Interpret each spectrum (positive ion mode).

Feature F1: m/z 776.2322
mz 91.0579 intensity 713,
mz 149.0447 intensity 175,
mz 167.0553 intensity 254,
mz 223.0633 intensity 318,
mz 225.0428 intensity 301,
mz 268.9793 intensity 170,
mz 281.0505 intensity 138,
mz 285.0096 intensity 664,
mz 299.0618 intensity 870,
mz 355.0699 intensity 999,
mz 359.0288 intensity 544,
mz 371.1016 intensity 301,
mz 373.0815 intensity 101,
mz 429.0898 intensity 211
No annotation. Eluted at 12.4 min.

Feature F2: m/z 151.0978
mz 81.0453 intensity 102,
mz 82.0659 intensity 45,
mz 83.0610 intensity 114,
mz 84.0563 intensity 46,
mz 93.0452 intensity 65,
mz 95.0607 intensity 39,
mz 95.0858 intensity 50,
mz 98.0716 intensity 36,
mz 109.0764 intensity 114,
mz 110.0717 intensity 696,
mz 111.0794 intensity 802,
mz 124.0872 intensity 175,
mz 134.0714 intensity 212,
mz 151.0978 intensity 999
The ion is C7H11N4+. Eluted at 12.7 min.
Assigned peaks: m/z 151.0978 C7H11N4+ (precursor); m/z 134.0714 C7H8N3+; m/z 124.0872 C6H10N3+; m/z 110.0717 C5H8N3+; m/z 109.0764 C6H9N2+; m/z 98.0716 C4H8N3+; m/z 95.0607 C5H7N2+; m/z 93.0452 C5H5N2+; m/z 84.0563 C3H6N3+; m/z 83.0610 C4H7N2+; m/z 82.0659 C5H8N+; m/z 81.0453 C4H5N2+

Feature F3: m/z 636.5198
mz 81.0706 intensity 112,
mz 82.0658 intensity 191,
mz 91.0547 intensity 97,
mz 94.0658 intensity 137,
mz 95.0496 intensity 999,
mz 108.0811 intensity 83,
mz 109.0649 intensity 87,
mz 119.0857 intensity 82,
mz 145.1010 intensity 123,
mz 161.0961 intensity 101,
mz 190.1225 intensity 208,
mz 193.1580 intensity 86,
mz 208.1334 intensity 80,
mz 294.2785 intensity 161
Precursor ion composition C38H70NO6+; no structure assigned. Eluted at 12.9 min.
Assigned peaks: m/z 294.2785 C19H36NO+; m/z 208.1334 C12H18NO2+; m/z 193.1580 C13H21O+; m/z 190.1225 C12H16NO+; m/z 161.0961 C11H13O+; m/z 119.0857 C9H11+; m/z 109.0649 C7H9O+; m/z 108.0811 C7H10N+; m/z 95.0496 C6H7O+; m/z 94.0658 C6H8N+; m/z 91.0547 C7H7+; m/z 82.0658 C5H8N+; m/z 81.0706 C6H9+

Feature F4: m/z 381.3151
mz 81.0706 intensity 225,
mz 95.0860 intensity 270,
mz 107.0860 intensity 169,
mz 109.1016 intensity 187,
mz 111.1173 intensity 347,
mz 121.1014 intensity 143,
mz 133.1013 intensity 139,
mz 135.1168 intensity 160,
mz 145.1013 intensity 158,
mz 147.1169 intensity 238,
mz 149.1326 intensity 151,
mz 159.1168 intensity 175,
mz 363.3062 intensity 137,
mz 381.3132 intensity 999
No annotation. Eluted at 12.9 min.

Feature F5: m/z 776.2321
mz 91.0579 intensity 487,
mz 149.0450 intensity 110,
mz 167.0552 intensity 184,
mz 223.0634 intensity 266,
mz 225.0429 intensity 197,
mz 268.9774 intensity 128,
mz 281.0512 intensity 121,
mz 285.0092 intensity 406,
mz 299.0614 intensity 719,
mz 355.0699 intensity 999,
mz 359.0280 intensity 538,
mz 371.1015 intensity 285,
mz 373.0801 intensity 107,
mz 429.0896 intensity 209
No confident match or formula. Eluted at 12.6 min.

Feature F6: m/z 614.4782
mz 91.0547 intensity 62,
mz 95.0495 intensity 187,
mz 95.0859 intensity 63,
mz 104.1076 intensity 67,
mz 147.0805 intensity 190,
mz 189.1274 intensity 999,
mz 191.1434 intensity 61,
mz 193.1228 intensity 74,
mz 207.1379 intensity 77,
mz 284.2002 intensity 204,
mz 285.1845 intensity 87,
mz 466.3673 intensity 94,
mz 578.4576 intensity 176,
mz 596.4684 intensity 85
Best ion formula, uncertain: C38H64NO5+. Eluted at 12.4 min.
Assigned peaks: m/z 596.4684 C38H62NO4+; m/z 578.4576 C38H60NO3+; m/z 466.3673 C31H48NO2+; m/z 285.1845 C19H25O2+; m/z 284.2002 C19H26NO+; m/z 207.1379 C13H19O2+; m/z 193.1228 C12H17O2+; m/z 191.1434 C13H19O+; m/z 189.1274 C13H17O+; m/z 147.0805 C10H11O+; m/z 104.1076 C5H14NO+; m/z 95.0859 C7H11+; m/z 95.0495 C6H7O+; m/z 91.0547 C7H7+

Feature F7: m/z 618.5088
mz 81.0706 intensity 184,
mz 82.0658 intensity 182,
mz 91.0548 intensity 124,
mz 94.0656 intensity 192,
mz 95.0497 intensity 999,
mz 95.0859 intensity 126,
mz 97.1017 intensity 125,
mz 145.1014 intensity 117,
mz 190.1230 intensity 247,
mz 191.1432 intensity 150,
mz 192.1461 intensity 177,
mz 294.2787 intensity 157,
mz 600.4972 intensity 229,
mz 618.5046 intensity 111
Best ion formula, uncertain: C38H68NO5+. Eluted at 13.0 min.
Assigned peaks: m/z 618.5046 C38H68NO5+ (precursor); m/z 600.4972 C38H66NO4+; m/z 294.2787 C19H36NO+; m/z 191.1432 C13H19O+; m/z 190.1230 C12H16NO+; m/z 97.1017 C7H13+; m/z 95.0859 C7H11+; m/z 95.0497 C6H7O+; m/z 94.0656 C6H8N+; m/z 91.0548 C7H7+; m/z 82.0658 C5H8N+; m/z 81.0706 C6H9+

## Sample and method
Source given for the study: environmental samples
Instrument: Q Exactive
Setting: sea foam
Material: seawater dissolved organic matter
Extract: PPL solid-phase extraction
Data set: Environmental Metabolomics from California Redtide April/May 2020
MassIVE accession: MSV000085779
